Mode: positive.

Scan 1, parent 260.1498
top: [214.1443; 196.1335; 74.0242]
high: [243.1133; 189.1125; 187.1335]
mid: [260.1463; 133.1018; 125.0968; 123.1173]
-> Likely formula C12H21NO5 ([M+H]+, ion C12H22NO5+). RT = 132 s.
Annotated peaks: 214.1443 = C11H20NO3+ loss of CH2O2; 196.1335 = C11H18NO2+ loss of CH2O2 + H2O; 189.1125 = C9H17O4+ loss of C3H5NO; 187.1335 = C10H19O3+ loss of C2H3NO2; 133.1018 = C10H13+ loss of C2H9NO5; 125.0968 = C8H13O+ loss of C4H9NO4; 123.1173 = C9H15+ loss of C3H7NO5; 74.0242 = C2H4NO2+ loss of C10H18O3

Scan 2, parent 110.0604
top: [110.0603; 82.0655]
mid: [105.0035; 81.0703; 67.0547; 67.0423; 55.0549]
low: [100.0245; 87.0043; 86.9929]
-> The ion is C6H8NO+. RT = 133 s.
Annotated peaks: 110.0603 = precursor; 82.0655 = C5H8N+ loss of CO; 67.0547 = C5H7+ loss of HNCO; 55.0549 = C4H7+ loss of C2HNO

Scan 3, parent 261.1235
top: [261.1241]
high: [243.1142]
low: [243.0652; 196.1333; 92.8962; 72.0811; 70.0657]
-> Likely formula C14H16N2O3 ([M+H]+, ion C14H17N2O3+). RT = 134 s.
Annotated peaks: 261.1241 = precursor; 243.1142 = C14H15N2O2+ loss of H2O; 72.0811 = C4H10N+ loss of C10H7NO3; 70.0657 = C4H8N+ loss of C10H9NO3

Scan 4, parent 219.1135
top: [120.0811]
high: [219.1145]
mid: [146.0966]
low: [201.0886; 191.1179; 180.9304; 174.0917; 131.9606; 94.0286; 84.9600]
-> The ion is C12H15N2O2+. Class: Carboxylic acids and derivatives. RT = 138 s.
Annotated peaks: 219.1145 = precursor; 191.1179 = C11H15N2O+ loss of CO; 146.0966 = C10H12N+ loss of C2H3NO2; 120.0811 = C8H10N+ loss of C4H5NO2
Ranked candidates for C12H14N2O2 [M+H]+: Cyclo(L-Phe-Ala), CC1NC(=O)C(Cc2ccccc2)NC1=O: 0.46; something else: 0.54

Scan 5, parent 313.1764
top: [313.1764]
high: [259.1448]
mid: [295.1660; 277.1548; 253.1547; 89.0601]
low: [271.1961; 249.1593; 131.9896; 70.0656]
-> Likely formula C15H24N2O5 ([M+H]+, ion C15H25N2O5+). RT = 138 s.
Annotated peaks: 313.1764 = precursor; 295.1660 = C15H23N2O4+ loss of H2O; 277.1548 = C15H21N2O3+ loss of 2 H2O; 259.1448 = C15H19N2O2+ loss of 3 H2O; 253.1547 = C13H21N2O3+ loss of C2H4O2; 249.1593 = C14H21N2O2+ loss of CH2O2 + H2O; 89.0601 = C4H9O2+; 70.0656 = C4H8N+

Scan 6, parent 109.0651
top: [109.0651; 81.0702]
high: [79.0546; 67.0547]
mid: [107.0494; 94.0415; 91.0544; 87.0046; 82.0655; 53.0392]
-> The ion is C7H9O+. RT = 139 s.
Annotated peaks: 109.0651 = precursor; 94.0415 = C6H6O+•; 91.0544 = C7H7+ loss of H2O; 81.0702 = C6H9+ loss of CO; 79.0546 = C6H7+ loss of CH2O; 67.0547 = C5H7+ loss of C2H2O; 53.0392 = C4H5+ loss of C3H4O

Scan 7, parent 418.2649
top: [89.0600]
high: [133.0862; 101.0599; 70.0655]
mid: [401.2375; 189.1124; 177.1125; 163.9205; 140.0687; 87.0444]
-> The ion is C17H40NO10+. Class: Glycerolipids. RT = 142 s.
Annotated peaks: 401.2375 = C17H37O10+ loss of NH3; 189.1124 = C9H17O4+; 177.1125 = C8H17O4+; 133.0862 = C6H13O3+; 101.0599 = C5H9O2+; 89.0600 = C4H9O2+; 87.0444 = C4H7O2+

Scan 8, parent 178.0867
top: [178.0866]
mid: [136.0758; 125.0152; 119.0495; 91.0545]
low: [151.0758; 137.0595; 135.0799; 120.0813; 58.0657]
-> The ion is C10H12NO2+. RT = 147 s.
Annotated peaks: 178.0866 = precursor; 151.0758 = C9H11O2+ loss of HCN; 137.0595 = C8H9O2+ loss of C2H3N; 136.0758 = C8H10NO+ loss of C2H2O; 135.0799 = C9H11O+ loss of HNCO; 120.0813 = C8H10N+ loss of C2H2O2; 119.0495 = C8H7O+ loss of C2H5NO; 91.0545 = C7H7+ loss of C3H5NO2; 58.0657 = C3H8N+ loss of C7H4O2
Ranked candidates for C10H13NO3 [M+H-H2O]+: N-Acetyldopamine, CC(=O)NCCc1ccc(O)c(O)c1: 0.46; Tyrosine methyl ester, COC(=O)C(N)Cc1ccc(O)cc1: 0.06; something else: 0.48

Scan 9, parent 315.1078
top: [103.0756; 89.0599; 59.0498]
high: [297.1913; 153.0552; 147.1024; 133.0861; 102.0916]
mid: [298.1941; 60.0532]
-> Tentative composition C14H19O8+. RT = 147 s.
Annotated peaks: 153.0552 = C8H9O3+ loss of C6H10O5; 147.1024 = C7H15O3+ loss of C7H4O5; 133.0861 = C6H13O3+ loss of C8H6O5; 103.0756 = C5H11O2+; 89.0599 = C4H9O2+; 59.0498 = C3H7O+

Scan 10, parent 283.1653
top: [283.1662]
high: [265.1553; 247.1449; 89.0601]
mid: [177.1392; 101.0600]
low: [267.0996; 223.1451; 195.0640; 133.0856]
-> Likely formula C14H22N2O4 ([M+H]+, ion C14H23N2O4+). RT = 148 s.
Annotated peaks: 283.1662 = precursor; 265.1553 = C14H21N2O3+ loss of H2O; 247.1449 = C14H19N2O2+ loss of 2 H2O; 223.1451 = C12H19N2O2+ loss of C2H4O2; 177.1392 = C11H17N2+ loss of C3H6O4; 101.0600 = C5H9O2+ loss of C9H14N2O2

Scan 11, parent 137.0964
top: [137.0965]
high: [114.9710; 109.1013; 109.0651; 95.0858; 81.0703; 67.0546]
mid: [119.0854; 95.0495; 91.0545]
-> The ion is C9H13O+. RT = 148 s.
Annotated peaks: 137.0965 = precursor; 119.0854 = C9H11+ loss of H2O; 109.1013 = C8H13+ loss of CO; 109.0651 = C7H9O+ loss of C2H4; 95.0858 = C7H11+ loss of C2H2O; 95.0495 = C6H7O+ loss of C3H6; 91.0545 = C7H7+ loss of C2H6O; 81.0703 = C6H9+ loss of C3H4O; 67.0546 = C5H7+ loss of C4H6O
Ranked candidates for C9H12O [M+H]+: 1-Phenyl-1-propanol, CCC(O)c1ccccc1: 0.18; 4-ethylbenzyl alcohol, CCc1ccc(CO)cc1: 0.05; (2-ethylphenyl)methanol, CCc1ccccc1CO: 0.03; something else: 0.74

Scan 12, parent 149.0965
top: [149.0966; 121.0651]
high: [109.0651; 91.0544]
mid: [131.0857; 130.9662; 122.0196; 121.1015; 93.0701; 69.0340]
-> The ion is C10H13O+. RT = 150 s.
Annotated peaks: 149.0966 = precursor; 131.0857 = C10H11+ loss of H2O; 121.1015 = C9H13+ loss of CO; 121.0651 = C8H9O+ loss of C2H4; 109.0651 = C7H9O+ loss of C3H4; 93.0701 = C7H9+ loss of C3H4O; 91.0544 = C7H7+ loss of C3H6O; 69.0340 = C4H5O+ loss of C6H8

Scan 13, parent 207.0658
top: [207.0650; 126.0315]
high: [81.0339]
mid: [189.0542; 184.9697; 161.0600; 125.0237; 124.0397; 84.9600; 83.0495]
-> The ion is C11H11O4+. RT = 150 s.
Annotated peaks: 207.0650 = precursor; 189.0542 = C11H9O3+ loss of H2O; 161.0600 = C10H9O2+ loss of CH2O2; 126.0315 = C6H6O3+•; 125.0237 = C6H5O3+ loss of C5H6O; 83.0495 = C5H7O+ loss of C6H4O3; 81.0339 = C5H5O+ loss of C6H6O3

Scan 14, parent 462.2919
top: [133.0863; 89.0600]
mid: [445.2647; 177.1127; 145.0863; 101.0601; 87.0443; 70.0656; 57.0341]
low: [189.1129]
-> Likely formula C19H40O11 ([M+NH4]+, ion C19H44NO11+). Class: Glycerolipids. RT = 151 s.
Annotated peaks: 445.2647 = C19H41O11+ loss of NH3; 177.1127 = C8H17O4+; 145.0863 = C7H13O3+; 133.0863 = C6H13O3+; 101.0601 = C5H9O2+; 89.0600 = C4H9O2+; 87.0443 = C4H7O2+; 57.0341 = C3H5O+
Ranked candidates for C19H40O11 [M+NH4]+: OCCOCCOCCOCCOCC(O)COCCOCCOCCOCCO (in silico): 0.06; OCCOCCOCCOCCOCCOCC(O)COCCOCCOCCO (in silico): 0.05; something else: 0.89

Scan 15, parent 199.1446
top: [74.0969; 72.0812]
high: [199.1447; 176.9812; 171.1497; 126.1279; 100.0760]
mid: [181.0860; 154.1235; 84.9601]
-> The ion is C10H19N2O2+. RT = 152 s.
Annotated peaks: 199.1447 = precursor; 171.1497 = C9H19N2O+ loss of CO; 154.1235 = C9H16NO+ loss of CH3NO; 126.1279 = C8H16N+ loss of C2H3NO2; 100.0760 = C5H10NO+ loss of C5H9NO; 74.0969 = C4H12N+ loss of C6H7NO2; 72.0812 = C4H10N+ loss of C6H9NO2
Ranked candidates for C10H18N2O2 [M+H]+: 3,6-Diisopropylpiperazine-2,5-dione, CC(C)C1NC(=O)C(C(C)C)NC1=O: 0.16; something else: 0.84

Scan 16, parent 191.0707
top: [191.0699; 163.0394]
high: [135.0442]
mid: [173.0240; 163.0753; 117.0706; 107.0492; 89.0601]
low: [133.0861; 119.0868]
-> The ion is C11H11O3+. RT = 154 s.
Annotated peaks: 191.0699 = precursor; 163.0753 = C10H11O2+ loss of CO; 163.0394 = C9H7O3+ loss of C2H4; 135.0442 = C8H7O2+ loss of C3H4O; 117.0706 = C9H9+ loss of C2H2O3; 107.0492 = C7H7O+ loss of C4H4O2

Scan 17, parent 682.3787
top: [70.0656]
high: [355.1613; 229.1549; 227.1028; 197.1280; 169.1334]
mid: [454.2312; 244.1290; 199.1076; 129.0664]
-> Likely formula C31H51N7O10 ([M+H]+, ion C31H52N7O10+). Class: Carboxylic acids and derivatives. RT = 155 s.
Annotated peaks: 454.2312 = C20H32N5O7+; 244.1290 = C10H18N3O4+; 229.1549 = C11H21N2O3+; 227.1028 = C10H15N2O4+; 199.1076 = C9H15N2O3+; 197.1280 = C10H17N2O2+; 169.1334 = C9H17N2O+; 129.0664 = C5H9N2O2+; 70.0656 = C4H8N+

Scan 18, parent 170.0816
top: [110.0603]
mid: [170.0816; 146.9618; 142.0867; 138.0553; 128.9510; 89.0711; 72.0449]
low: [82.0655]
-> The ion is C8H12NO3+. RT = 157 s.
Annotated peaks: 170.0816 = precursor; 142.0867 = C7H12NO2+ loss of CO; 138.0553 = C7H8NO2+ loss of CH4O; 110.0603 = C6H8NO+ loss of C2H4O2; 72.0449 = C3H6NO+ loss of C5H6O2

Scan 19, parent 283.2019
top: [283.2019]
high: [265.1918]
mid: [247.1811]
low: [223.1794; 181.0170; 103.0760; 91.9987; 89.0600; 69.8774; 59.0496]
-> Likely formula C15H26N2O3 ([M+H]+, ion C15H27N2O3+). RT = 161 s.
Annotated peaks: 283.2019 = precursor; 265.1918 = C15H25N2O2+ loss of H2O; 247.1811 = C15H23N2O+ loss of 2 H2O; 103.0760 = C5H11O2+ loss of C10H16N2O; 59.0496 = C3H7O+
Ranked candidates for C15H26N2O3 [M+H]+: Cadiamine, OCC1CC(C2CCCC(O)=N2)CN2CCC(O)CC12: 0.12; something else: 0.88

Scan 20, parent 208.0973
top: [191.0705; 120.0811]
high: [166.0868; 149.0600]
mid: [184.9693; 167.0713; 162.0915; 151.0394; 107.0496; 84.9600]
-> The ion is C11H14NO3+. Class: Carboxylic acids and derivatives. RT = 162 s.
Annotated peaks: 191.0705 = C11H11O3+ loss of NH3; 167.0713 = C9H11O3+ loss of C2H3N; 166.0868 = C9H12NO2+ loss of C2H2O; 162.0915 = C10H12NO+ loss of CH2O2; 151.0394 = C8H7O3+ loss of C3H7N; 149.0600 = C9H9O2+ loss of C2H5NO; 120.0811 = C8H10N+ loss of C3H4O3; 107.0496 = C7H7O+ loss of C4H7NO2

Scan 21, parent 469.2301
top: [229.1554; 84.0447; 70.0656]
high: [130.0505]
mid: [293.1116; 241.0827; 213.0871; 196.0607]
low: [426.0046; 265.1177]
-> Likely formula C21H32N4O8 ([M+H]+, ion C21H33N4O8+). RT = 162 s.
Annotated peaks: 265.1177 = C13H17N2O4+; 241.0827 = C10H13N2O5+; 229.1554 = C11H21N2O3+; 213.0871 = C9H13N2O4+; 196.0607 = C9H10NO4+; 130.0505 = C5H8NO3+; 84.0447 = C4H6NO+; 70.0656 = C4H8N+

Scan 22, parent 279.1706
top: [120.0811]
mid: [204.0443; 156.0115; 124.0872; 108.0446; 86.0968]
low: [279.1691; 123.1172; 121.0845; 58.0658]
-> Likely formula C15H22N2O3 ([M+H]+, ion C15H23N2O3+). Class: Carboxylic acids and derivatives. RT = 162 s.
Annotated peaks: 279.1691 = precursor; 120.0811 = C8H10N+ loss of C7H13NO3; 108.0446 = C6H6NO+ loss of C9H17NO2; 86.0968 = C5H12N+ loss of C10H11NO3; 58.0658 = C3H8N+
Ranked candidates for C15H22N2O3 [M+H]+: H-Phe-Leu-OH, CC(C)CC(NC(=O)C(N)Cc1ccccc1)C(=O)O: 0.06; Phenylalanylisoleucine, CCC(C)C(NC(=O)C(N)Cc1ccccc1)C(=O)O: 0.04; something else: 0.90

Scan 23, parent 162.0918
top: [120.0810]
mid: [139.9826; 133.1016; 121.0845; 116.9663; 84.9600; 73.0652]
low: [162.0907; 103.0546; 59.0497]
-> The ion is C10H12NO+. RT = 163 s.
Annotated peaks: 162.0907 = precursor; 120.0810 = C8H10N+ loss of C2H2O; 73.0652 = C4H9O+ loss of C6H3N

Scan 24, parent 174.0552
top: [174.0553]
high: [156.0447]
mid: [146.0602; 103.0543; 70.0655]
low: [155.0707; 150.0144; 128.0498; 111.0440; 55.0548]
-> The ion is C10H8NO2+. RT = 167 s.
Annotated peaks: 174.0553 = precursor; 156.0447 = C10H6NO+ loss of H2O; 146.0602 = C9H8NO+ loss of CO; 128.0498 = C9H6N+ loss of CH2O2; 103.0543 = C8H7+ loss of C2HNO2

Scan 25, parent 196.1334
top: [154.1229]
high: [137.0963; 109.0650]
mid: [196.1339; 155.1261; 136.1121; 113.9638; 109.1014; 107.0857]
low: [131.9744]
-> The ion is C11H18NO2+. RT = 170 s.
Annotated peaks: 196.1339 = precursor; 154.1229 = C9H16NO+ loss of C2H2O; 137.0963 = C9H13O+ loss of C2H5NO; 136.1121 = C9H14N+ loss of C2H4O2; 109.1014 = C8H13+ loss of C3H5NO2; 109.0650 = C7H9O+ loss of C4H9NO; 107.0857 = C8H11+ loss of C3H7NO2

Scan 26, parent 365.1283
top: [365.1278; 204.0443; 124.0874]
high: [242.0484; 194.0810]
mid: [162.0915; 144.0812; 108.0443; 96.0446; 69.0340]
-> Likely formula C16H20N4O4S ([M+H]+, ion C16H21N4O4S+). Class: Benzene and substituted derivatives. RT = 172 s.
Annotated peaks: 365.1278 = precursor; 242.0484 = C10H12NO4S+ loss of C6H9N3; 194.0810 = C10H12NO3+ loss of C6H9N3OS; 162.0915 = C10H12NO+; 144.0812 = C10H10N+; 124.0874 = C6H10N3+; 108.0443 = C6H6NO+; 96.0446 = C5H6NO+; 69.0340 = C4H5O+

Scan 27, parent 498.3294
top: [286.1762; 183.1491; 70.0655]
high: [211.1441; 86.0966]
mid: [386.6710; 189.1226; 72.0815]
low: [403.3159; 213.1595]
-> Likely formula C24H43N5O6 ([M+H]+, ion C24H44N5O6+). Class: Polypeptides. RT = 173 s.
Annotated peaks: 286.1762 = C13H24N3O4+; 213.1595 = C11H21N2O2+; 211.1441 = C11H19N2O2+; 183.1491 = C10H19N2O+; 86.0966 = C5H12N+; 72.0815 = C4H10N+; 70.0655 = C4H8N+
Ranked candidates for C24H43N5O6 [M+H]+: CC(C)CC(N)C(=O)NC(C(=O)N1CCCC1C(=O)NC(CC(C)C)C(=O)NCC(=O)O)C(C)C (in silico): 0.07; CCC(C)C(N)C(=O)NC(C(=O)N1CCCC1C(=O)NC(CC(C)C)C(=O)NCC(=O)O)C(C)C (in silico): 0.03; something else: 0.90

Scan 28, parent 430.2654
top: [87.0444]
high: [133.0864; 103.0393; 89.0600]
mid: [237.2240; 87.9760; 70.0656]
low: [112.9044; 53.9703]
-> Likely formula C18H36O10 ([M+NH4]+, ion C18H40NO10+). RT = 180 s.
Annotated peaks: 133.0864 = C6H13O3+; 103.0393 = C4H7O3+; 89.0600 = C4H9O2+; 87.0444 = C4H7O2+
Ranked candidates for C18H36O10 [M+NH4]+: CC(=O)OCCOCCOCCOCCOCCOCCOCCOCCO (in silico): 0.19; OCCOCCOCCOC=COCCOCCOCCOCCOCCO: 0.04; something else: 0.77

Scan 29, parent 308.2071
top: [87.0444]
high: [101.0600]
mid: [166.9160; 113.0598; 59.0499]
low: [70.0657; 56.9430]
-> Tentative composition C14H30NO6+. RT = 188 s.
Annotated peaks: 113.0598 = C6H9O2+ loss of C8H21NO4; 101.0600 = C5H9O2+; 87.0444 = C4H7O2+; 70.0657 = C4H8N+; 59.0499 = C3H7O+

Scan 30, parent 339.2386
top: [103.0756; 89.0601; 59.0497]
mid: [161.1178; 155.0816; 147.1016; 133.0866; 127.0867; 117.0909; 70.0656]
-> Likely formula C16H34O7 ([M+H]+, ion C16H35O7+). Class: Organooxygen compounds. RT = 195 s.
Annotated peaks: 161.1178 = C8H17O3+ loss of C8H18O4; 147.1016 = C7H15O3+ loss of C9H20O4; 133.0866 = C6H13O3+; 117.0909 = C6H13O2+; 103.0756 = C5H11O2+; 89.0601 = C4H9O2+; 59.0497 = C3H7O+

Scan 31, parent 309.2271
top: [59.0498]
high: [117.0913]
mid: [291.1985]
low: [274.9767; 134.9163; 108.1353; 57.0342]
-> Likely formula C15H32O6 ([M+H]+, ion C15H33O6+). Class: Organooxygen compounds. RT = 206 s.
Annotated peaks: 117.0913 = C6H13O2+ loss of C9H20O4; 59.0498 = C3H7O+; 57.0342 = C3H5O+
Ranked candidates for C15H32O6 [M+H]+: PPG (5), CC(O)COC(C)COC(C)COC(C)COC(C)CO: 0.28; CC(O)COCC(C)OC(C)COCC(C)OC(C)CO: 0.08; CC(O)COC(C)COCC(C)OCC(C)OCC(C)O: 0.04; OCCCOCCCOCCCOCCCOCCCO: 0.03; something else: 0.57

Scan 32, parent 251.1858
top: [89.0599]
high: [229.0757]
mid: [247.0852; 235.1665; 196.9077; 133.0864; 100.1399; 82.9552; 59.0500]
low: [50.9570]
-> Likely formula C12H26O5 ([M+H]+, ion C12H27O5+). Class: Organooxygen compounds. RT = 208 s.
Annotated peaks: 133.0864 = C6H13O3+ loss of C6H14O2; 89.0599 = C4H9O2+ loss of C8H18O3; 59.0500 = C3H7O+ loss of C9H20O4
Ranked candidates for C12H26O5 [M+H]+: Tetraethyleneglycol monobutyl ether, CCCCOCCOCCOCCOCCO: 0.12; something else: 0.88

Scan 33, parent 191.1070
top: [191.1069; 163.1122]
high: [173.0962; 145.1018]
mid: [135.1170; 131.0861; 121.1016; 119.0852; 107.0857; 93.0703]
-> The ion is C12H15O2+. RT = 211 s.
Annotated peaks: 191.1069 = precursor; 173.0962 = C12H13O+ loss of H2O; 163.1122 = C11H15O+ loss of CO; 145.1018 = C11H13+ loss of CH2O2; 135.1170 = C10H15+ loss of C2O2; 131.0861 = C10H11+ loss of C2H4O2; 121.1016 = C9H13+ loss of C3H2O2; 119.0852 = C9H11+ loss of C3H4O2; 107.0857 = C8H11+ loss of C4H4O2; 93.0703 = C7H9+ loss of C5H6O2

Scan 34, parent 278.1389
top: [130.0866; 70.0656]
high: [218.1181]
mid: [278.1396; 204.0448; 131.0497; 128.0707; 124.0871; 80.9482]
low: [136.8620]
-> Likely formula C15H19NO4 ([M+H]+, ion C15H20NO4+). Class: Carboxylic acids and derivatives. RT = 227 s.
Annotated peaks: 278.1396 = precursor; 218.1181 = C13H16NO2+ loss of C2H4O2; 131.0497 = C9H7O+ loss of C6H13NO3; 130.0866 = C6H12NO2+ loss of C9H8O2; 128.0707 = C6H10NO2+ loss of C9H10O2; 70.0656 = C4H8N+
Ranked candidates for C15H19NO4 [M+H]+: COC(=O)C1CCCN1C(=O)C(O)Cc1ccccc1 (in silico): 0.21; something else: 0.79

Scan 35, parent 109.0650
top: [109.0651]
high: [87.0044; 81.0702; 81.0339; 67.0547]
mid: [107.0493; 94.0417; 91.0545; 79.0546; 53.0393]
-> Likely formula C7H8O ([M+H]+, ion C7H9O+). RT = 227 s.
Annotated peaks: 109.0651 = precursor; 94.0417 = C6H6O+•; 91.0545 = C7H7+ loss of H2O; 81.0702 = C6H9+ loss of CO; 81.0339 = C5H5O+ loss of C2H4; 79.0546 = C6H7+ loss of CH2O; 67.0547 = C5H7+ loss of C2H2O; 53.0393 = C4H5+ loss of C3H4O
Ranked candidates for C7H8O [M+H]+: p-cresol, Cc1ccc(O)cc1: 0.19; O-Cresol, Cc1ccccc1O: 0.10; Cc1cccc(O)c1: 0.05; Benzyl alcohol, OCc1ccccc1: 0.04; something else: 0.62

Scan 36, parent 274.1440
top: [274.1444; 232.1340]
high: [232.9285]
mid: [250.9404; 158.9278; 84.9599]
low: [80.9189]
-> The ion is C16H20NO3+. RT = 231 s.
Annotated peaks: 274.1444 = precursor; 232.1340 = C14H18NO2+ loss of C2H2O

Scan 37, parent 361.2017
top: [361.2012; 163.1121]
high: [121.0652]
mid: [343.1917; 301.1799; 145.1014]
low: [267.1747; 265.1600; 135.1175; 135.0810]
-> Formula C21H28O5, ion [M+H]+. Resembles Cortisone (CC12CCC(=O)C=C1CCC1C2C(=O)CC2(C)C1CCC2(O)C(=O)CO) but not peak for peak; possibly an isomer. Belongs to Lipids and lipid-like molecules > Steroids and steroid derivatives. RT = 233 s.
Annotated peaks: 361.2012 = precursor; 343.1917 = C21H27O4+ loss of H2O; 301.1799 = C19H25O3+ loss of C2H4O2; 267.1747 = C19H23O+ loss of C2H6O4; 265.1600 = C19H21O+ loss of C2H8O4; 163.1121 = C11H15O+ loss of C10H14O4; 145.1014 = C11H13+; 135.1175 = C10H15+; 135.0810 = C9H11O+; 121.0652 = C8H9O+

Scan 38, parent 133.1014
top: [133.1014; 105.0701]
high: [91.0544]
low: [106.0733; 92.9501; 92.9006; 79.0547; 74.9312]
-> The ion is C10H13+. RT = 240 s.
Annotated peaks: 133.1014 = precursor; 105.0701 = C8H9+ loss of C2H4; 91.0544 = C7H7+ loss of C3H6

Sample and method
Organism: Homo sapiens
Instrument: Q Exactive
Run details: extract: 80% methanol; time: 10:00 h; material: saliva
Dataset: SEED - Saliva Dataset
Accession: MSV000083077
